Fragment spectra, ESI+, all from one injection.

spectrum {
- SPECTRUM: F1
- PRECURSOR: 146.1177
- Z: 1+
55.0547: 2, 72.0446: 2, 72.0810: 3, 83.0856: 3, 84.0444: 7 C4H6NO+ (loss of C3H10O)
84.0808: 3, 86.0964: 18 C5H12N+ (loss of C2H4O2), 100.1120: 100 C6H14N+ (loss of CH2O2), 101.1154: 7, 105.9538: 3
123.9645: 10, 128.1071: 11 C7H14NO+ (loss of H2O), 130.0500: 4, 146.1177: 3 C7H16NO2+ precursor
}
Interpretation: Composition C7H16NO2+; not identified further. Likely class: Carboxylic acids and derivatives. Confidence 1.00. Eluted at 0.8 min.

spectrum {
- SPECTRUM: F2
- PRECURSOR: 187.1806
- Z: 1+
57.0703: 8 C4H9+ (loss of C6H14N2O), 69.0701: 2, 85.0648: 8 C5H9O+ (loss of C5H14N2), 86.0964: 100 C5H12N+ (loss of C5H11NO), 87.0997: 6
103.1229: 9 C5H15N2+ (loss of C5H8O), 114.0914: 5 C6H12NO+ (loss of C4H11N), 170.1539: 42 C10H20NO+ (loss of NH3), 171.1572: 5, 187.1806: 60 C10H23N2O+ precursor
}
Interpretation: Composition C10H23N2O+; not identified further. Confidence 1.00. Eluted at 1.0 min.

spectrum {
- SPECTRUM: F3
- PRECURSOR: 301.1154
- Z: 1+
70.0653: 5 C4H8N+, 72.0809: 5 C4H10N+, 84.0444: 4 C4H6NO+, 84.0808: 4 C5H10N+, 86.0962: 7 C5H12N+
87.0878: 3, 89.0596: 8, 91.8905: 5, 116.0707: 4 C5H10NO2+ (loss of C9H8NNaO2), 123.8415: 3
130.0862: 3 C6H12NO2+ (loss of C8H6NNaO2), 133.0861: 6, 137.8529: 3, 138.0525: 20 C5H9NNaO2+ (loss of C9H9NO2), 138.9529: 2
171.1492: 22, 189.9012: 3, 204.0633: 70 C9H11NNaO3+ (loss of C5H7NO), 204.8604: 3, 205.0665: 7
237.9081: 4, 283.1752: 7, 299.0412: 3, 301.1154: 100 C14H18N2NaO4+ precursor
}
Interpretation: Likely formula C14H18N2O4 ([M+Na]+, ion C14H18N2NaO4+). Likely class: Carboxylic acids and derivatives. Confidence 0.96. Eluted at 0.7 min.
Structure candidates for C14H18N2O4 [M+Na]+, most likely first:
  prolyltyrosine, O=C(O)C(Cc1ccc(O)cc1)NC(=O)C1CCCN1, p=20%
  tyrosyl-proline, NC(Cc1ccc(O)cc1)C(=O)N1CCCC1C(=O)O, p=5%
  none of these, p=75%

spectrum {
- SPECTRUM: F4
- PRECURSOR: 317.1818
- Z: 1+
72.0810: 8 C4H10N+, 75.0859: 7, 84.0444: 7 C4H6NO+, 84.0809: 8 C5H10N+, 86.0965: 77 C5H12N+
87.0553: 18 C3H7N2O+, 88.0392: 14 C3H6NO2+, 91.8927: 8, 99.0553: 10 C4H7N2O+, 101.0710: 8 C4H9N2O+
104.0731: 8, 113.0709: 24 C5H9N2O+, 124.0394: 36 C6H6NO2+ (loss of C7H19N3O3), 129.1023: 9 C6H13N2O+ (loss of C7H12N2O4), 132.1020: 35 C6H14NO2+ (loss of C7H11N3O3)
140.0819: 10 C6H10N3O+ (loss of C7H15NO4), 141.0659: 53 C6H9N2O2+ (loss of C7H16N2O3), 158.0924: 100 C6H12N3O2+ (loss of C7H13NO3), 169.0606: 9 C7H9N2O3+ (loss of C6H16N2O2), 172.8308: 7
173.1285: 42 C8H17N2O2+ (loss of C5H8N2O3), 186.0876: 43 C7H12N3O3+ (loss of C6H13NO2), 201.1234: 16 C9H17N2O3+ (loss of C4H8N2O2), 203.1392: 20 C9H19N2O3+ (loss of C4H6N2O2), 237.1230: 15 C12H17N2O3+ (loss of CH8N2O2)
241.1184: 9 C11H17N2O4+ (loss of C2H8N2O), 264.7866: 7, 283.1287: 20
}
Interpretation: Likely formula C13H24N4O5 ([M+H]+, ion C13H25N4O5+). Confidence 0.96. Eluted at 0.8 min.
Structure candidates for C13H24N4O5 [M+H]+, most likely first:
  Asn-Ala-Leu, CC(C)CC(NC(=O)C(C)NC(=O)C(N)CC(N)=O)C(=O)O, p=19%
  Asn-Ala-Ile, CCC(C)C(NC(=O)C(C)NC(=O)C(N)CC(N)=O)C(=O)O, p=11%
  none of these, p=70%

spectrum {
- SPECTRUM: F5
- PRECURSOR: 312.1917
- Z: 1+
70.0654: 89 C4H8N+ pyrrolinium (proline/pyrrolidine immonium), 71.0688: 3, 72.0810: 17 C4H10N+ valine immonium, 98.0601: 4, 104.0529: 3
116.0707: 22 C5H10NO2+ (*N1CCCC1C(=O)O), 126.0552: 4, 169.1335: 38 C9H17N2O+ (*C1CCCN1C(=O)C(N)C(C)C), 170.1370: 3, 197.1287: 43 C10H17N2O2+ (*C(=O)C1CCCN1C(=O)C(N)C(C)C)
198.1322: 3, 213.1234: 100 C10H17N2O3+ (*N1CCCC1C(=O)N1CCCC1C(=O)O), 214.1272: 12, 248.9007: 2, 303.1230: 2
312.1916: 12 C15H26N3O4+ precursor
}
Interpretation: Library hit: Val-pro-pro; C15H25N3O4; [M+H]+; CC(C)C(N)C(=O)N1CCCC1C(=O)N1CCCC1C(=O)O. Eluted at 1.0 min.

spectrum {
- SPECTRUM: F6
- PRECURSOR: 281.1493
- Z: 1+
72.0810: 17 C4H10N+ valine immonium, 91.0542: 2 C7H7+ benzyl/tropylium, 116.0707: 3 C5H10NO2+ (*NC(C(=O)O)C(C)C), 118.0863: 2 C5H12NO2+ (*NC(C(=O)O)C(C)C), 119.0492: 4 C8H7O+ (loss of C6H14N2O3)
121.0649: 3 C8H9O+ (loss of C6H12N2O3), 136.0759: 100 C8H10NO+ tyrosine immonium, 137.0792: 10, 182.0813: 3 C9H12NO3+ (loss of C5H9NO), 235.1438: 2 C13H19N2O2+ (loss of CH2O2)
281.1493: 6 C14H21N2O4+ precursor
}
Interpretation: Neutral formula C14H20N2O4 ([M+H]+); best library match Tyrosyl-Valine, SMILES CC(C)C(NC(=O)C(N)Cc1ccc(O)cc1)C(=O)O. Eluted at 0.7 min.

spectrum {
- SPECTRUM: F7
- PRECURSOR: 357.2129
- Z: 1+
70.0654: 7 C4H8N+, 72.0809: 10 C4H10N+, 84.0808: 32 C5H10N+, 86.0964: 12 C5H12N+, 86.8879: 4
87.0997: 4, 116.0706: 17 C5H10NO2+, 129.1023: 100 C6H13N2O+, 130.1057: 6, 154.9262: 4
171.1492: 14 C9H19N2O+ (loss of C7H10N2O4), 205.7600: 4, 240.1342: 15 C11H18N3O3+ (loss of C5H11NO2), 242.1859: 7 C12H24N3O2+ (loss of C4H5NO3), 308.9046: 4
317.1014: 6, 357.2127: 15 C16H29N4O5+ precursor
}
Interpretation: Likely formula C16H28N4O5 ([M+H]+, ion C16H29N4O5+). Confidence 0.94. Eluted at 0.7 min.
Structure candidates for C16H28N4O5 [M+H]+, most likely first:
  CC(=O)NC(C)C(=O)NC(CCCCN)C(=O)N1CCCC1C(=O)O (in silico), p=18%
  none of these, p=82%

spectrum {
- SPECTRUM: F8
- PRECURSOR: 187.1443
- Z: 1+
55.9349: 4, 72.0446: 7 C3H6NO+ (loss of C6H13NO), 86.0964: 76 C5H12N+ (loss of C4H7NO2), 87.0997: 4, 105.9348: 3
128.1071: 86 C7H14NO+ (*CCCCCNC(C)=O), 128.9509: 2, 129.1104: 7, 132.1020: 3, 145.1337: 100 C7H17N2O+ (loss of C2H2O)
146.1369: 8, 163.9402: 4, 169.1338: 3 C9H17N2O+ (loss of H2O), 187.1443: 27 C9H19N2O2+ precursor
}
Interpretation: Neutral formula C9H18N2O2 ([M+H]+); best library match N-(5-acetamidopentyl)acetamide, SMILES CC(=O)NCCCCCNC(C)=O. Eluted at 0.8 min.

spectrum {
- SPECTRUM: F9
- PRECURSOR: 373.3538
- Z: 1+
86.0965: 16 C5H12N+, 90.9766: 6, 121.9487: 2, 129.1024: 2, 170.1540: 11 C10H20NO+
187.1807: 100 C10H23N2O+ (loss of C10H22N2O), 188.1842: 12, 217.7873: 2
}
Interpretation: Composition C20H45N4O2+; not identified further. Confidence 0.99. Eluted at 1.0 min.

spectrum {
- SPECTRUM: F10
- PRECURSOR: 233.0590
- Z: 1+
72.0810: 40 C4H10N+ (loss of C4H3NO4S), 73.0843: 14, 74.0602: 10 C3H8NO+ (loss of C5H5NO3S), 76.0395: 25 C2H6NO2+ (loss of C6H7NO2S), 81.0574: 8
84.0444: 68 C4H6NO+ (loss of C4H7NO3S), 85.0285: 8 C4H5O2+ (loss of C4H8N2O2S), 86.0059: 5 C3H4NS+ (loss of C5H9NO4), 86.0964: 19 C5H12N+ (loss of C3HNO4S), 87.0998: 7
102.0373: 6 C4H8NS+ (loss of C4H5NO4), 112.0216: 22 C5H6NS+ (loss of C3H7NO4), 113.0294: 5, 114.0373: 72 C5H8NS+ (loss of C3H5NO4), 116.0164: 12 C4H6NOS+ (loss of C4H7NO3)
130.0323: 100 C5H8NOS+ (loss of C3H5NO3), 131.0357: 4, 132.1021: 5, 140.0168: 21 C6H6NOS+ (loss of C2H7NO3), 143.0275: 14 C5H7N2OS+ (loss of C3H6O3)
151.0505: 7 C7H7N2O2+ (loss of CH6O2S), 158.0270: 7 C6H8NO2S+ (loss of C2H5NO2), 169.0607: 83 C7H9N2O3+ (loss of CH4OS), 170.0638: 7, 187.0538: 11 C7H11N2O2S+ (loss of CH2O2)
205.0644: 5 C7H13N2O3S+ (loss of CO), 215.0486: 33 C8H11N2O3S+ (loss of H2O), 233.0589: 54 C8H13N2O4S+ precursor
}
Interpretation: Composition C8H13N2O4S+; not identified further. Confidence 0.99. Eluted at 0.8 min.

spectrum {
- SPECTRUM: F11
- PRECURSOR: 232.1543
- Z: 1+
60.0812: 12 C3H10N+ (loss of C8H12O4), 74.0602: 4, 85.0284: 100 C4H5O2+ (loss of C7H17NO2), 86.0317: 5, 86.0964: 18
87.0998: 2, 173.0810: 15 C8H13O4+ (loss of C3H9N), 232.1542: 38 C11H22NO4+ precursor
}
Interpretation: C11H21NO4, seen as [M+H]+: CAR 4:0. Branching and the place of the chain on the backbone are not determined. Eluted at 0.8 min.

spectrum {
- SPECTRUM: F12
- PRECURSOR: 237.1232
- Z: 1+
120.0809: 79 C8H10N+ (loss of C4H7NO3), 121.0842: 7, 166.0863: 100 C9H12NO2+ (loss of C3H5NO), 167.0896: 10, 191.1181: 6 C11H15N2O+ (loss of CH2O2)
237.1231: 5 C12H17N2O3+ precursor
}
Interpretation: Likely formula C12H16N2O3 ([M+H]+, ion C12H17N2O3+). Likely class: Carboxylic acids and derivatives. Confidence 0.99. Eluted at 1.0 min.
Structure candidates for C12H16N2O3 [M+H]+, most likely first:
  Ala-phe, CC(N)C(=O)NC(Cc1ccccc1)C(=O)O, p=30%
  none of these, p=70%

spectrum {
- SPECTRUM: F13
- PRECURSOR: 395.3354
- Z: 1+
55.0442: 5, 57.0749: 5, 58.9084: 5, 60.9917: 5, 66.0013: 5
74.0601: 10 C3H8NO+, 102.0549: 17 C4H8NO2+, 120.0658: 29, 120.0808: 37 C8H10N+, 135.1541: 5
170.0925: 7, 209.1625: 100 C10H22N2NaO+ (loss of C10H22N2O), 210.1660: 12, 212.0272: 6, 212.8614: 6
227.7716: 6, 231.1131: 27, 241.2996: 6, 249.0613: 7, 249.1228: 17
360.1544: 18, 365.8462: 6
}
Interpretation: Composition C20H44N4NaO2+; not identified further. This ion alone may not settle the call. Confidence 0.98. Eluted at 1.0 min.

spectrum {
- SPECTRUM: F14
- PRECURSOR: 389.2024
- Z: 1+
71.0857: 18 C5H11+, 72.0810: 100 C4H10N+, 84.0444: 51 C4H6NO+, 86.0964: 40 C5H12N+, 102.0549: 17 C4H8NO2+
118.0862: 12 C5H12NO2+, 129.0660: 69 C5H9N2O2+, 129.1024: 21 C6H13N2O+, 132.1020: 46 C6H14NO2+, 141.0661: 12 C6H9N2O2+
143.1180: 16 C7H15N2O+, 149.0234: 99 C8H5O3+, 169.0607: 12 C7H9N2O3+, 169.0972: 9 C8H13N2O2+, 175.1078: 31 C7H15N2O3+
186.0876: 27 C7H12N3O3+, 187.1078: 17 C8H15N2O3+, 189.1233: 10 C8H17N2O3+, 197.1288: 10 C10H17N2O2+ (loss of C6H12N2O5), 203.0664: 9 C7H11N2O5+ (loss of C9H18N2O2)
203.1395: 14 C9H19N2O3+ (loss of C7H10N2O4), 212.1031: 22 C9H14N3O3+ (loss of C7H15NO4), 215.1025: 16 C9H15N2O4+ (loss of C7H14N2O3), 240.0977: 54 C10H14N3O4+ (loss of C6H15NO3), 243.1337: 14 C11H19N2O4+ (loss of C5H10N2O3)
258.1083: 9 C10H16N3O5+ (loss of C6H13NO2), 272.1239: 15 C11H18N3O5+ (loss of C5H11NO2), 325.1862: 14 C15H25N4O4+ (loss of CH2O2 + H2O)
}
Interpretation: Likely formula C16H28N4O7 ([M+H]+, ion C16H29N4O7+). Confidence 0.96. Eluted at 1.0 min.

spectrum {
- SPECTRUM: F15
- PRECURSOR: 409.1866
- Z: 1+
144.0810: 2, 146.0602: 17 C9H8NO+, 159.0916: 2, 188.0708: 100 C11H10NO2+, 189.0741: 12
205.0973: 32 C11H13N2O2+, 206.1008: 4
}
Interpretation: Composition C22H25N4O4+; not identified further. Confidence 0.99. Eluted at 1.1 min.
Structure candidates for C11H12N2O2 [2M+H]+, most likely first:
  Tryptophan, NC(Cc1c[nH]c2ccccc12)C(=O)O, p=30%
  none of these, p=70%

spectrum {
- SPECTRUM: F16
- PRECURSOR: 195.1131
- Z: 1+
51.9404: 1, 70.0654: 48 C4H8N+ (loss of C6H7NO2), 71.0686: 2, 73.0286: 4 C3H5O2+ (loss of C7H10N2), 83.9299: 1
85.9454: 1, 89.0597: 17, 98.0600: 12 C5H8NO+ (loss of C5H7NO), 101.9403: 2, 102.9480: 2
109.9587: 4, 113.9406: 2, 121.0282: 2 C7H5O2+ (loss of C3H10N2), 125.9643: 2, 126.9720: 2
131.9510: 5, 133.0862: 3, 135.0444: 5 C8H7O2+ (loss of C2H8N2), 140.9515: 1, 149.0597: 1
149.9615: 3, 151.0871: 1, 154.9666: 1, 155.9744: 1, 162.1789: 1
172.9775: 4, 178.1226: 3, 195.1131: 100 C10H15N2O2+ precursor
}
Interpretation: Likely formula C10H14N2O2 ([M+H]+, ion C10H15N2O2+). Likely class: Carboxylic acids and derivatives. Confidence 0.93. Eluted at 0.9 min.
Structure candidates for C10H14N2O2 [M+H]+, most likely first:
  O=C1C2CCCN2C(=O)C2CCCN12, p=50%
  C=CCC1NC(=O)C2CCCN2C1=O, p=4%
  O=C1NC2(CCC2)C(=O)N2CCCC12, p=3%
  none of these, p=43%

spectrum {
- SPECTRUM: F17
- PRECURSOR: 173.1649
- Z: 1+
57.0703: 6 C4H9+ (loss of C5H12N2O), 72.0810: 44 C4H10N+ (loss of C5H11NO), 85.0648: 7 C5H9O+ (loss of C4H12N2), 86.0964: 2, 102.0913: 2
114.0914: 6 C6H12NO+ (loss of C3H9N), 156.1383: 100 C9H18NO+ (loss of NH3), 157.1415: 10, 173.1649: 27 C9H21N2O+ precursor
}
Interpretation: Likely formula C9H20N2O ([M+H]+, ion C9H21N2O+). Confidence 0.99. Eluted at 0.7 min.

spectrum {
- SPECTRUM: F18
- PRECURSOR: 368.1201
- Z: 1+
91.8905: 3, 99.0441: 3, 117.0546: 8 C5H9O3+, 136.0620: 7 C5H6N5+, 162.0773: 10 C7H8N5+
188.0568: 6 C8H6N5O+ (loss of C6H12O6), 192.0518: 5 C7H6N5O2+ (loss of C7H12O5), 206.0674: 6 C8H8N5O2+ (loss of C6H10O5), 234.0617: 10, 252.0725: 100 C9H10N5O4+ (loss of C5H8O3)
253.0765: 9, 368.1193: 4 C14H18N5O7+ precursor
}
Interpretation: Likely formula C14H17N5O7 ([M+H]+, ion C14H18N5O7+). Likely class: Purine nucleosides. Confidence 0.99. Eluted at 0.9 min.
Structure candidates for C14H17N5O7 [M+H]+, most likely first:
  O=C(O)CC(Nc1ncnc2c1ncn2C1CC(O)C(CO)O1)C(=O)O (in silico), p=21%
  none of these, p=79%

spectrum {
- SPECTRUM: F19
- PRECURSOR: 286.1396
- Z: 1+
61.0541: 5, 67.0819: 6, 70.0654: 19 C4H8N+, 72.0810: 100 C4H10N+, 73.0842: 10
84.0444: 20 C4H6NO+, 84.0807: 6 C5H10N+, 86.0578: 5, 86.0964: 12 C5H12N+, 88.0049: 5
100.0756: 12 C5H10NO+ (loss of C7H10N2O4), 118.0863: 48 C5H12NO2+ (loss of C7H8N2O3), 127.0868: 33 C6H11N2O+ (loss of C6H9NO4), 129.1021: 14 C6H13N2O+ (loss of C6H7NO4), 155.0813: 21 C7H11N2O2+ (loss of C5H9NO3)
169.0608: 14 C7H9N2O3+ (loss of C5H11NO2), 171.1495: 7 C9H19N2O+ (loss of C3HNO4), 175.1078: 9 C7H15N2O3+ (loss of C5H5NO2), 206.1122: 6, 240.1342: 13 C11H18N3O3+ (loss of CH2O2)
246.8482: 6
}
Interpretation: Likely formula C12H19N3O5 ([M+H]+, ion C12H20N3O5+). Confidence 0.89. Eluted at 1.0 min.
Structure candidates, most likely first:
  CC(C)C(NC(=O)CNC(=O)C1CCC(=O)N1)C(=O)O as [M+H]+ (in silico), p=19%
  Glu-Gly-Val, CC(C)C(NC(=O)CNC(=O)C(N)CCC(=O)O)C(=O)O as [M+H-H2O]+, p=5%
  none of these, p=76%

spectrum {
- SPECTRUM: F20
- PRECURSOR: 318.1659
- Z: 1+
54.9509: 3, 70.0654: 5 C4H8N+, 70.8986: 3, 72.0810: 6 C4H10N+, 72.9320: 3
84.0444: 9 C4H6NO+, 84.0809: 4 C5H10N+, 86.0965: 100 C5H12N+, 87.0998: 6, 102.0548: 6 C4H8NO2+
113.0709: 4 C5H9N2O+, 116.0706: 13 C5H10NO2+, 124.0394: 4, 129.8603: 4, 130.0499: 11 C5H8NO3+ (loss of C8H16N2O3)
132.1020: 4 C6H14NO2+ (loss of C7H10N2O4), 141.0659: 8 C6H9N2O2+ (loss of C7H15NO4), 143.0814: 4 C6H11N2O2+ (loss of C7H13NO4), 147.0768: 6 C5H11N2O3+ (loss of C8H13NO3), 158.0924: 10 C6H12N3O2+ (loss of C7H12O4)
159.0764: 10 C6H11N2O3+ (loss of C7H13NO3), 159.0962: 4, 186.0876: 9 C7H12N3O3+ (loss of C6H12O3), 189.1235: 14 C8H17N2O3+ (loss of C5H7NO3), 203.1544: 5
215.1391: 4, 243.1339: 8 C11H19N2O4+ (loss of C2H5NO2), 280.9666: 4
}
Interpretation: Likely formula C13H23N3O6 ([M+H]+, ion C13H24N3O6+). Confidence 0.94. Eluted at 0.8 min.

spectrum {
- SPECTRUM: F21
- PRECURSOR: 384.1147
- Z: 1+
53.9034: 2, 58.9994: 2, 70.0654: 7, 71.0503: 3, 86.0965: 24
93.1167: 3, 94.9164: 3, 99.0322: 3, 116.0705: 3, 129.1026: 7
136.0620: 9 C5H6N5+, 162.0773: 6 C7H8N5+, 169.8859: 3, 175.1068: 3, 188.0572: 5 C8H6N5O+ (loss of C6H12O7)
192.0519: 5 C7H6N5O2+ (loss of C7H12O6), 206.0671: 4 C8H8N5O2+ (loss of C6H10O6), 234.0622: 8 C9H8N5O3+ (loss of C5H10O5), 252.0725: 100 C9H10N5O4+ (loss of C5H8O4), 253.0758: 12
286.8791: 3, 343.7081: 3, 384.1141: 11 C14H18N5O8+ precursor
}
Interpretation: Formula C14H17N5O8, ion [M+H]+. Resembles S-N6-succinyladenosine (O=C(O)CC(Nc1ncnc2c1ncn2C1OC(CO)C(O)C1O)C(=O)O) but not peak for peak; possibly an isomer. Eluted at 0.7 min.

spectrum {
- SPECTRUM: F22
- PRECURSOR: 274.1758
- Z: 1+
72.0809: 4 C4H10N+, 84.9596: 3, 86.0964: 38 C5H12N+ (loss of C7H12N2O4), 87.0999: 2, 100.0391: 4 C4H6NO2+ (loss of C8H18N2O2)
115.0866: 100 C5H11N2O+ (loss of C7H13NO3), 116.0898: 4, 126.0122: 36, 132.1021: 51 C6H14NO2+ (loss of C6H10N2O2), 133.1053: 3
143.0816: 69 C6H11N2O2+ (loss of C6H13NO2), 144.0848: 5, 157.1335: 6 C8H17N2O+ (loss of C4H7NO3), 203.1393: 16 C9H19N2O3+ (loss of C3H5NO), 214.9169: 3
232.9268: 3, 243.0545: 14
}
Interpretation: Likely formula C12H23N3O4 ([M+H]+, ion C12H24N3O4+). Confidence 0.97. Eluted at 1.0 min.
Structure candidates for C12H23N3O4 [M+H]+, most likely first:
  Ala-Ala-Leu, CC(C)CC(NC(=O)C(C)NC(=O)C(C)N)C(=O)O, p=19%
  Ala-Ala-Ile, CCC(C)C(NC(=O)C(C)NC(=O)C(C)N)C(=O)O, p=14%
  none of these, p=67%

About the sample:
Sample origin: Homo sapiens
Mass spectrometer: Q Exactive
Study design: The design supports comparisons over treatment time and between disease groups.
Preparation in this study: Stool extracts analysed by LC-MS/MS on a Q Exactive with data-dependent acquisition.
Material: feces
Time: week 2
Clinical group: ulcerative colitis
Data set: Untargeted Metabolomics Samples UCSD
